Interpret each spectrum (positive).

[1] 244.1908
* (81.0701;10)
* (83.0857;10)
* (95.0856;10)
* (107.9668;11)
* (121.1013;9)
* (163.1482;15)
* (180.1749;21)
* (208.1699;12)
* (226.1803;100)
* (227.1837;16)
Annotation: Likely formula C13H25NO3 ([M+H]+, ion C13H26NO3+). Class: Fatty Acyls. It comes off at 285 s.
Peaks:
  226.1803: C13H24NO2+ (H2O lost)
  208.1699: C13H22NO+ (2 H2O lost)
  180.1749: C12H22N+ (CH2O2 + H2O lost)
  163.1482: C12H19+ (CH7NO3 lost)
  121.1013: C9H13+ (C4H13NO3 lost)
  95.0856: C7H11+ (C6H15NO3 lost)
  83.0857: C6H11+ (C7H15NO3 lost)
  81.0701: C6H9+ (C7H17NO3 lost)
Structure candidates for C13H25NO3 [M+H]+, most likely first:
  13-amino-13-oxotridecanoic acid, NC(=O)CCCCCCCCCCCC(=O)O (in silico): 21%
  not listed: 79%

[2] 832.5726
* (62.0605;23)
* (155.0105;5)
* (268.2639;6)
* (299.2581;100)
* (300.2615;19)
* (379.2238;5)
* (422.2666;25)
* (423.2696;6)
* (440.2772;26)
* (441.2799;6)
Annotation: Unknown. It comes off at 298 s.

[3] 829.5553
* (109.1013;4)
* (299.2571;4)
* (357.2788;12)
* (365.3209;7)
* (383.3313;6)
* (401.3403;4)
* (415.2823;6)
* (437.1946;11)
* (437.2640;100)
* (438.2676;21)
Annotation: No annotation. It comes off at 298 s.

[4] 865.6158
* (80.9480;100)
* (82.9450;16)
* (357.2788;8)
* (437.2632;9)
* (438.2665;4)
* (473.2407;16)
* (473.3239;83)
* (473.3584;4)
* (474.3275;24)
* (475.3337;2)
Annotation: No confident match or formula. It comes off at 299 s.

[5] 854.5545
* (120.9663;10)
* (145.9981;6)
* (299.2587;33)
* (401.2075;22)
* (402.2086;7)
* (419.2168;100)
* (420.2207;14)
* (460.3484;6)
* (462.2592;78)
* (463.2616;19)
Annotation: No annotation. It comes off at 299 s.

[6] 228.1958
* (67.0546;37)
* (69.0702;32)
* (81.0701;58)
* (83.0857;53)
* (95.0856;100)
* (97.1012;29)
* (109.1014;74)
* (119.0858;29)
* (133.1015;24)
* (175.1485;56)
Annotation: Composition C13H26NO2+; not identified further. Class: Fatty Acyls. It comes off at 303 s.
Peaks:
  175.1485: C13H19+ (2 H2O + NH3 lost)
  133.1015: C10H13+ (C3H13NO2 lost)
  119.0858: C9H11+ (C4H15NO2 lost)
  109.1014: C8H13+ (C5H13NO2 lost)
  97.1012: C7H13+ (C6H13NO2 lost)
  95.0856: C7H11+ (C6H15NO2 lost)
  83.0857: C6H11+ (C7H15NO2 lost)
  81.0701: C6H9+ (C7H17NO2 lost)
  69.0702: C5H9+ (C8H17NO2 lost)
  67.0546: C5H7+ (C8H19NO2 lost)

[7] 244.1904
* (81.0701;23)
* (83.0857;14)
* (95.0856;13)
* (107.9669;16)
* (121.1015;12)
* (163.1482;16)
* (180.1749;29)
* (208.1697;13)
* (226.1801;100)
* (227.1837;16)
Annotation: Likely formula C13H25NO3 ([M+H]+, ion C13H26NO3+). It comes off at 304 s.
Peaks:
  226.1801: C13H24NO2+ (H2O lost)
  208.1697: C13H22NO+ (2 H2O lost)
  180.1749: C12H22N+ (CH2O2 + H2O lost)
  163.1482: C12H19+ (CH7NO3 lost)
  121.1015: C9H13+ (C4H13NO3 lost)
  95.0856: C7H11+ (C6H15NO3 lost)
  83.0857: C6H11+ (C7H15NO3 lost)
  81.0701: C6H9+ (C7H17NO3 lost)

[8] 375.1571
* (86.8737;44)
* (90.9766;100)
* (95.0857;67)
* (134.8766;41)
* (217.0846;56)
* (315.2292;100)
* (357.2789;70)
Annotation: Unassigned. It comes off at 306 s.

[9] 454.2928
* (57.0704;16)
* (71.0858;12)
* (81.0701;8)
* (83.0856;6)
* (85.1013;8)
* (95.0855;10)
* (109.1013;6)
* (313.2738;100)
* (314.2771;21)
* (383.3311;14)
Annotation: [M+H]+ of LPE 16:0, C21H44NO7P (rule-based lipid annotation). It comes off at 308 s.
Peaks:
  313.2738: C19H37O3+ (C2H8NO4P lost)
  109.1013: C8H13+
  95.0855: C7H11+
  85.1013: C6H13+
  83.0856: C6H11+
  81.0701: C6H9+
  71.0858: C5H11+
  57.0704: C4H9+

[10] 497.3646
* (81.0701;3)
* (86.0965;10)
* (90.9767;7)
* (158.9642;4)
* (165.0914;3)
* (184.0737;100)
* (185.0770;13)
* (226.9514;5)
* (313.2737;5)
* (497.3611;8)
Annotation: Unknown. It comes off at 310 s.

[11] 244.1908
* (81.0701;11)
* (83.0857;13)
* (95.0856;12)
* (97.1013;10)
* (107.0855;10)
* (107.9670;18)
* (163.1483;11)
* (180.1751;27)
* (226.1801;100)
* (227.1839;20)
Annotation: Likely formula C13H25NO3 ([M+H]+, ion C13H26NO3+). Class: Fatty Acyls. It comes off at 315 s.
Peaks:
  226.1801: C13H24NO2+ (H2O lost)
  180.1751: C12H22N+ (CH2O2 + H2O lost)
  163.1483: C12H19+ (CH7NO3 lost)
  107.0855: C8H11+ (C5H15NO3 lost)
  97.1013: C7H13+ (C6H13NO3 lost)
  95.0856: C7H11+ (C6H15NO3 lost)
  83.0857: C6H11+ (C7H15NO3 lost)
  81.0701: C6H9+ (C7H17NO3 lost)
Structure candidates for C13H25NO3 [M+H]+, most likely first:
  13-amino-13-oxotridecanoic acid, NC(=O)CCCCCCCCCCCC(=O)O (in silico): 13%
  N-Undecanoylglycine, CCCCCCCCCCC(=O)NCC(=O)O: 5%
  not listed: 82%

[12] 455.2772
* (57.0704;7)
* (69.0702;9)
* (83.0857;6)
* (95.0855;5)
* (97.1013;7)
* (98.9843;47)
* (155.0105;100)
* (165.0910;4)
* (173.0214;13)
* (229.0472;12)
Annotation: Composition C21H44O8P+; not identified further. Class: Glycerophospholipids. It comes off at 338 s.
Peaks:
  229.0472: C6H14O7P+
  173.0214: C3H10O6P+
  165.0910: C10H13O2+
  155.0105: C3H8O5P+
  98.9843: H4O4P+
  97.1013: C7H13+
  95.0855: C7H11+
  83.0857: C6H11+
  69.0702: C5H9+
  57.0704: C4H9+

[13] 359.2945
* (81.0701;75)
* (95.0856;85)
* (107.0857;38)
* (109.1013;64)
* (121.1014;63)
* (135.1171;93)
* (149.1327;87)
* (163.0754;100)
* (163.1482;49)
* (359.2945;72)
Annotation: C24H40O3, seen as [M+H-H2O]+. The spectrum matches Lithocholic acid, CC(CCC(=O)O)C1CCC2C3CCC4CC(O)CCC4(C)C3CCC12C (MSI level 2). Compound class: Steroids and steroid derivatives. It comes off at 338 s.
Peaks:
  359.2945: C24H39O2+ precursor
  163.1482: C12H19+ (C12H20O2 lost)
  163.0754: C10H11O2+ (C14H28 lost)
  149.1327: C11H17+
  135.1171: C10H15+
  121.1014: C9H13+
  109.1013: C8H13+
  107.0857: C8H11+
  95.0856: C7H11+
  81.0701: C6H9+

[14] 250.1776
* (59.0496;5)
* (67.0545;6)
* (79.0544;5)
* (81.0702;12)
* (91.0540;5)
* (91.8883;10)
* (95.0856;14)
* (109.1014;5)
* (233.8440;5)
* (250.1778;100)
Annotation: Composition C13H25NNaO2+; not identified further. Another ion of the same compound would help confirm this. It comes off at 341 s.
Peaks:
  250.1778: C13H25NNaO2+ precursor
  109.1014: C8H13+ (C5H12NNaO2 lost)
  95.0856: C7H11+ (C6H14NNaO2 lost)
  91.0540: C7H7+ (C6H18NNaO2 lost)
  81.0702: C6H9+ (C7H16NNaO2 lost)
  79.0544: C6H7+ (C7H18NNaO2 lost)
  67.0545: C5H7+ (C8H18NNaO2 lost)
  59.0496: C3H7O+ (C10H18NNaO lost)

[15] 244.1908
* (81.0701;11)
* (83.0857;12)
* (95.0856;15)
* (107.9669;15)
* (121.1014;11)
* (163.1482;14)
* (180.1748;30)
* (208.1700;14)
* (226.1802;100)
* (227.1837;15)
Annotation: Likely formula C13H25NO3 ([M+H]+, ion C13H26NO3+). Class: Fatty Acyls. It comes off at 342 s.
Peaks:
  226.1802: C13H24NO2+ (H2O lost)
  208.1700: C13H22NO+ (2 H2O lost)
  180.1748: C12H22N+ (CH2O2 + H2O lost)
  163.1482: C12H19+ (CH7NO3 lost)
  121.1014: C9H13+ (C4H13NO3 lost)
  95.0856: C7H11+ (C6H15NO3 lost)
  83.0857: C6H11+ (C7H15NO3 lost)
  81.0701: C6H9+ (C7H17NO3 lost)
Structure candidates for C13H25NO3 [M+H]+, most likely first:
  13-amino-13-oxotridecanoic acid, NC(=O)CCCCCCCCCCCC(=O)O (in silico): 21%
  not listed: 79%

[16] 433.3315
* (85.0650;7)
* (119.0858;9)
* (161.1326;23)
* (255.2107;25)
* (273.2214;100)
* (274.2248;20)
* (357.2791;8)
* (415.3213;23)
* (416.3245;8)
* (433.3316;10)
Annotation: Composition C27H45O4+; not identified further. It comes off at 344 s.
Peaks:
  433.3316: C27H45O4+ precursor
  415.3213: C27H43O3+ (H2O lost)
  357.2791: C24H37O2+ (C3H8O2 lost)
  273.2214: C19H29O+ (C8H16O3 lost)
  255.2107: C19H27+ (C8H18O4 lost)
  161.1326: C12H17+
  119.0858: C9H11+
  85.0650: C5H9O+

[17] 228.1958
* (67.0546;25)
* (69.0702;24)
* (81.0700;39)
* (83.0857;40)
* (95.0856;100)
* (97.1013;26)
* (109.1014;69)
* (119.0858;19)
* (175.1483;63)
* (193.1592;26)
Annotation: Composition C13H26NO2+; not identified further. Class: Fatty Acyls. It comes off at 344 s.
Peaks:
  193.1592: C13H21O+ (H2O + NH3 lost)
  175.1483: C13H19+ (2 H2O + NH3 lost)
  119.0858: C9H11+ (C4H15NO2 lost)
  109.1014: C8H13+ (C5H13NO2 lost)
  97.1013: C7H13+ (C6H13NO2 lost)
  95.0856: C7H11+ (C6H15NO2 lost)
  83.0857: C6H11+ (C7H15NO2 lost)
  81.0700: C6H9+ (C7H17NO2 lost)
  69.0702: C5H9+ (C8H17NO2 lost)
  67.0546: C5H7+ (C8H19NO2 lost)

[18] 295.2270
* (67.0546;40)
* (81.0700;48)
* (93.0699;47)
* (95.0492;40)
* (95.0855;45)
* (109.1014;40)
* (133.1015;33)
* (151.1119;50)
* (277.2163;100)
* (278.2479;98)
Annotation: Likely formula C18H30O3 ([M+H]+, ion C18H31O3+). Class: Fatty Acyls. It comes off at 344 s.
Peaks:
  277.2163: C18H29O2+ (H2O lost)
  151.1119: C10H15O+ (C8H16O2 lost)
  133.1015: C10H13+ (C8H18O3 lost)
  109.1014: C8H13+ (C10H18O3 lost)
  95.0855: C7H11+
  95.0492: C6H7O+
  93.0699: C7H9+
  81.0700: C6H9+
  67.0546: C5H7+

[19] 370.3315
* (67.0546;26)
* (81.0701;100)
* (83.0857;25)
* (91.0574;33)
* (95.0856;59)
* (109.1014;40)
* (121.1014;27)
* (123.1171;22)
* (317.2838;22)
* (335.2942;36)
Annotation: Likely formula C22H43NO3 ([M+H]+, ion C22H44NO3+). It comes off at 346 s.
Peaks:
  335.2942: C22H39O2+ (H2O + NH3 lost)
  317.2838: C22H37O+ (2 H2O + NH3 lost)
  123.1171: C9H15+
  121.1014: C9H13+
  109.1014: C8H13+
  95.0856: C7H11+
  83.0857: C6H11+
  81.0701: C6H9+
  67.0546: C5H7+

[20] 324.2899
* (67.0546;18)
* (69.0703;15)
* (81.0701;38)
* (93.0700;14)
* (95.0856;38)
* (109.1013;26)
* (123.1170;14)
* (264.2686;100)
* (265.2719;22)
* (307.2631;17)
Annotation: Composition C20H38NO2+; not identified further. It comes off at 348 s.
Peaks:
  307.2631: C20H35O2+ (NH3 lost)
  264.2686: C18H34N+ (C2H4O2 lost)
  123.1170: C9H15+
  109.1013: C8H13+
  95.0856: C7H11+
  93.0700: C7H9+
  81.0701: C6H9+
  69.0703: C5H9+
  67.0546: C5H7+

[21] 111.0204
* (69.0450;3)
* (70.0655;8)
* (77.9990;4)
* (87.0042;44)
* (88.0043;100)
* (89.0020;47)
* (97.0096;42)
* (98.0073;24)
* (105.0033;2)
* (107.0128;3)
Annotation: Not annotated. It comes off at 351 s.

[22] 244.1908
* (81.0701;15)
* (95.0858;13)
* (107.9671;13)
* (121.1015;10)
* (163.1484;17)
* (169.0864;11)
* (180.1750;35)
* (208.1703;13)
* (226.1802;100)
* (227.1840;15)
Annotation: Likely formula C13H25NO3 ([M+H]+, ion C13H26NO3+). Class: Fatty Acyls. It comes off at 353 s.
Peaks:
  226.1802: C13H24NO2+ (H2O lost)
  208.1703: C13H22NO+ (2 H2O lost)
  180.1750: C12H22N+ (CH2O2 + H2O lost)
  163.1484: C12H19+ (CH7NO3 lost)
  121.1015: C9H13+ (C4H13NO3 lost)
  95.0858: C7H11+ (C6H15NO3 lost)
  81.0701: C6H9+ (C7H17NO3 lost)
Structure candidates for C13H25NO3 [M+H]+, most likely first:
  13-amino-13-oxotridecanoic acid, NC(=O)CCCCCCCCCCCC(=O)O (in silico): 21%
  not listed: 79%

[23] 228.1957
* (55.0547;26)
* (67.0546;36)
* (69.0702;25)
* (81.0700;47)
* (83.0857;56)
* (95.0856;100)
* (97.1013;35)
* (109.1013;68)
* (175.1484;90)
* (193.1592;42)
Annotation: Composition C13H26NO2+; not identified further. Class: Fatty Acyls. It comes off at 355 s.
Peaks:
  193.1592: C13H21O+ (H2O + NH3 lost)
  175.1484: C13H19+ (2 H2O + NH3 lost)
  109.1013: C8H13+ (C5H13NO2 lost)
  97.1013: C7H13+ (C6H13NO2 lost)
  95.0856: C7H11+ (C6H15NO2 lost)
  83.0857: C6H11+ (C7H15NO2 lost)
  81.0700: C6H9+ (C7H17NO2 lost)
  69.0702: C5H9+ (C8H17NO2 lost)
  67.0546: C5H7+ (C8H19NO2 lost)
  55.0547: C4H7+ (C9H19NO2 lost)

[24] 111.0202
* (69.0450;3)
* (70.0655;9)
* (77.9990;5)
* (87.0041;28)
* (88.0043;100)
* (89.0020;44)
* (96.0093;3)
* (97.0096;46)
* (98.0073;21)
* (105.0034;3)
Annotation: No annotation. It comes off at 362 s.

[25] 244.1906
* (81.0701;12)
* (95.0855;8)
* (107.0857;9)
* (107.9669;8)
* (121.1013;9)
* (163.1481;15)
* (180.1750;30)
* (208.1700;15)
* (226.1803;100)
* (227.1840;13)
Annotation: Likely formula C13H25NO3 ([M+H]+, ion C13H26NO3+). Class: Fatty Acyls. It comes off at 363 s.
Peaks:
  226.1803: C13H24NO2+ (H2O lost)
  208.1700: C13H22NO+ (2 H2O lost)
  180.1750: C12H22N+ (CH2O2 + H2O lost)
  163.1481: C12H19+ (CH7NO3 lost)
  121.1013: C9H13+ (C4H13NO3 lost)
  107.0857: C8H11+ (C5H15NO3 lost)
  95.0855: C7H11+ (C6H15NO3 lost)
  81.0701: C6H9+ (C7H17NO3 lost)
Structure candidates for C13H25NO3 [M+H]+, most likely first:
  13-amino-13-oxotridecanoic acid, NC(=O)CCCCCCCCCCCC(=O)O (in silico): 21%
  not listed: 79%

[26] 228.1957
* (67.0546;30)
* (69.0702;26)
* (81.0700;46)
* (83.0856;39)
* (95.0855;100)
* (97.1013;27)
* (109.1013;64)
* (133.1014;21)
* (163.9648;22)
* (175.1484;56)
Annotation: Composition C13H26NO2+; not identified further. Class: Fatty Acyls. It comes off at 366 s.
Peaks:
  175.1484: C13H19+ (2 H2O + NH3 lost)
  133.1014: C10H13+ (C3H13NO2 lost)
  109.1013: C8H13+ (C5H13NO2 lost)
  97.1013: C7H13+ (C6H13NO2 lost)
  95.0855: C7H11+ (C6H15NO2 lost)
  83.0856: C6H11+ (C7H15NO2 lost)
  81.0700: C6H9+ (C7H17NO2 lost)
  69.0702: C5H9+ (C8H17NO2 lost)
  67.0546: C5H7+ (C8H19NO2 lost)

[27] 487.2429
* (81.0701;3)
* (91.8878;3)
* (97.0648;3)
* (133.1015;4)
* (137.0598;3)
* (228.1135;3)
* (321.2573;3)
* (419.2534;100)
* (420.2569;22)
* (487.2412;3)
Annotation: No confident match or formula. It comes off at 372 s.

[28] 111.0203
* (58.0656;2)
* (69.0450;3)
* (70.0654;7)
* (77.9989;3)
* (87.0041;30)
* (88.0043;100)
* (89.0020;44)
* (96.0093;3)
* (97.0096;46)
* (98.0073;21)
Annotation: Unknown. It comes off at 373 s.

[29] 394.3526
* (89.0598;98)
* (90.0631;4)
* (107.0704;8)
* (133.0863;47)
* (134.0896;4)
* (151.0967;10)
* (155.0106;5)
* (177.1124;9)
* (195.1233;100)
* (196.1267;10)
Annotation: Likely formula C21H44O5 ([M+NH4]+, ion C21H48NO5+). Class: Organooxygen compounds. It comes off at 378 s.
Peaks:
  195.1233: C8H19O5+ (C13H29N lost)
  151.0967: C6H15O4+
  107.0704: C4H11O3+
Structure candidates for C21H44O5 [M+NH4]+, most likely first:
  2-[2-[2-(2-tridecoxyethoxy)ethoxy]ethoxy]ethanol, CCCCCCCCCCCCCOCCOCCOCCOCCO: 13%
  2-[2-[2-(2-tridecan-7-yloxyethoxy)ethoxy]ethoxy]ethanol, CCCCCCC(CCCCCC)OCCOCCOCCOCCO: 6%
  CCCCCCCCCCCC(C)OCCOCCOCCOCCO (in silico): 4%
  not listed: 77%

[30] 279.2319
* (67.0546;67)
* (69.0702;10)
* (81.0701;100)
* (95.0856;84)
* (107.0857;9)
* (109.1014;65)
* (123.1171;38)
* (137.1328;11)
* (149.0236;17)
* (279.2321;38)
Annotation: Composition C18H31O2+; not identified further. Class: Fatty Acyls. May be an in-source fragment. It comes off at 380 s.
Peaks:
  279.2321: C18H31O2+ precursor
  137.1328: C10H17+ (C8H14O2 lost)
  123.1171: C9H15+ (C9H16O2 lost)
  109.1014: C8H13+ (C10H18O2 lost)
  107.0857: C8H11+ (C10H20O2 lost)
  95.0856: C7H11+ (C11H20O2 lost)
  81.0701: C6H9+ (C12H22O2 lost)
  69.0702: C5H9+
  67.0546: C5H7+

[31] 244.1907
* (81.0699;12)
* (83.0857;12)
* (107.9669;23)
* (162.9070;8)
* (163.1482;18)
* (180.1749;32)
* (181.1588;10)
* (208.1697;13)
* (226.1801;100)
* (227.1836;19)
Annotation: Likely formula C13H25NO3 ([M+H]+, ion C13H26NO3+). Class: Fatty Acyls. It comes off at 386 s.
Peaks:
  226.1801: C13H24NO2+ (H2O lost)
  208.1697: C13H22NO+ (2 H2O lost)
  181.1588: C12H21O+ (CH5NO2 lost)
  180.1749: C12H22N+ (CH2O2 + H2O lost)
  163.1482: C12H19+ (CH7NO3 lost)
  83.0857: C6H11+ (C7H15NO3 lost)
  81.0699: C6H9+ (C7H17NO3 lost)
Structure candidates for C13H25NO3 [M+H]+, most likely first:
  13-amino-13-oxotridecanoic acid, NC(=O)CCCCCCCCCCCC(=O)O (in silico): 13%
  N-Undecanoylglycine, CCCCCCCCCCC(=O)NCC(=O)O: 5%
  not listed: 82%

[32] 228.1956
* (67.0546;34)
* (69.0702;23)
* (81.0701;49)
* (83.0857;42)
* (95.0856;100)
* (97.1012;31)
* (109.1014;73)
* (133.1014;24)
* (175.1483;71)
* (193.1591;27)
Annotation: Composition C13H26NO2+; not identified further. Class: Fatty Acyls. It comes off at 390 s.
Peaks:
  193.1591: C13H21O+ (H2O + NH3 lost)
  175.1483: C13H19+ (2 H2O + NH3 lost)
  133.1014: C10H13+ (C3H13NO2 lost)
  109.1014: C8H13+ (C5H13NO2 lost)
  97.1012: C7H13+ (C6H13NO2 lost)
  95.0856: C7H11+ (C6H15NO2 lost)
  83.0857: C6H11+ (C7H15NO2 lost)
  81.0701: C6H9+ (C7H17NO2 lost)
  69.0702: C5H9+ (C8H17NO2 lost)
  67.0546: C5H7+ (C8H19NO2 lost)

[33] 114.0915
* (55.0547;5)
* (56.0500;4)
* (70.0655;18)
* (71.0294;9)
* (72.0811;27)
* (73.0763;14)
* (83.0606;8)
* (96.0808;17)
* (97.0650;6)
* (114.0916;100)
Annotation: Composition C6H12NO+; not identified further. It comes off at 395 s.
Peaks:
  114.0916: C6H12NO+ precursor
  97.0650: C6H9O+ (NH3 lost)
  96.0808: C6H10N+ (H2O lost)
  72.0811: C4H10N+ (C2H2O lost)
  70.0655: C4H8N+ (C2H4O lost)
  56.0500: C3H6N+ (C3H6O lost)
  55.0547: C4H7+ (C2H5NO lost)

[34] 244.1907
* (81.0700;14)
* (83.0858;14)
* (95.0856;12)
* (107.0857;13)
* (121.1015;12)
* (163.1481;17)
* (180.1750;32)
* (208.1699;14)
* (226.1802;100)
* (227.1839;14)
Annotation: Likely formula C13H25NO3 ([M+H]+, ion C13H26NO3+). Class: Fatty Acyls. It comes off at 397 s.
Peaks:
  226.1802: C13H24NO2+ (H2O lost)
  208.1699: C13H22NO+ (2 H2O lost)
  180.1750: C12H22N+ (CH2O2 + H2O lost)
  163.1481: C12H19+ (CH7NO3 lost)
  121.1015: C9H13+ (C4H13NO3 lost)
  107.0857: C8H11+ (C5H15NO3 lost)
  95.0856: C7H11+ (C6H15NO3 lost)
  83.0858: C6H11+ (C7H15NO3 lost)
  81.0700: C6H9+ (C7H17NO3 lost)
Structure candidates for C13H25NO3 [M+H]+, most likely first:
  13-amino-13-oxotridecanoic acid, NC(=O)CCCCCCCCCCCC(=O)O (in silico): 21%
  not listed: 79%

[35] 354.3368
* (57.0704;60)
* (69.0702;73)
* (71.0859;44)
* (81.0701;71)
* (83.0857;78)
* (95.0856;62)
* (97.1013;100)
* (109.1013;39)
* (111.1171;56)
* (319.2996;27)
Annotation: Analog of FA 22:1 amide; mass difference +15.9949, +O. So [M+H]+ of C22H43NO2. Most simply an extra oxygen (hydroxylated or oxidized form), position undetermined. The link is tentative. It comes off at 398 s.
Peaks:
  319.2996: C22H39O+ (H2O + NH3 lost)
  111.1171: C8H15+
  109.1013: C8H13+
  97.1013: C7H13+
  95.0856: C7H11+
  83.0857: C6H11+
  81.0701: C6H9+
  71.0859: C5H11+
  69.0702: C5H9+
  57.0704: C4H9+

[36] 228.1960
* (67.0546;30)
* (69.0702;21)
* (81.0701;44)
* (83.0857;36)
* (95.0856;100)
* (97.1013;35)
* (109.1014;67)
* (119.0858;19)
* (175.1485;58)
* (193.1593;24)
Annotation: Composition C13H26NO2+; not identified further. Class: Fatty Acyls. It comes off at 402 s.
Peaks:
  193.1593: C13H21O+ (H2O + NH3 lost)
  175.1485: C13H19+ (2 H2O + NH3 lost)
  119.0858: C9H11+ (C4H15NO2 lost)
  109.1014: C8H13+ (C5H13NO2 lost)
  97.1013: C7H13+ (C6H13NO2 lost)
  95.0856: C7H11+ (C6H15NO2 lost)
  83.0857: C6H11+ (C7H15NO2 lost)
  81.0701: C6H9+ (C7H17NO2 lost)
  69.0702: C5H9+ (C8H17NO2 lost)
  67.0546: C5H7+ (C8H19NO2 lost)

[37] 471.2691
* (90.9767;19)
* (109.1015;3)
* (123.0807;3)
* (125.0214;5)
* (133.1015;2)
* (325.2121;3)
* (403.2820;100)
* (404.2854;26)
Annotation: Not annotated. It comes off at 404 s.

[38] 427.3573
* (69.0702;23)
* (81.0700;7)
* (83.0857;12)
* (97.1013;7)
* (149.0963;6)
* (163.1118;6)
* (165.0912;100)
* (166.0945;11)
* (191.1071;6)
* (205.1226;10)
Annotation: Composition C29H47O2+; not identified further. Class: Prenol lipids. It comes off at 406 s.
Peaks:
  205.1226: C13H17O2+
  191.1071: C12H15O2+
  165.0912: C10H13O2+
  163.1118: C11H15O+
  149.0963: C10H13O+
  97.1013: C7H13+
  83.0857: C6H11+
  81.0700: C6H9+
  69.0702: C5H9+
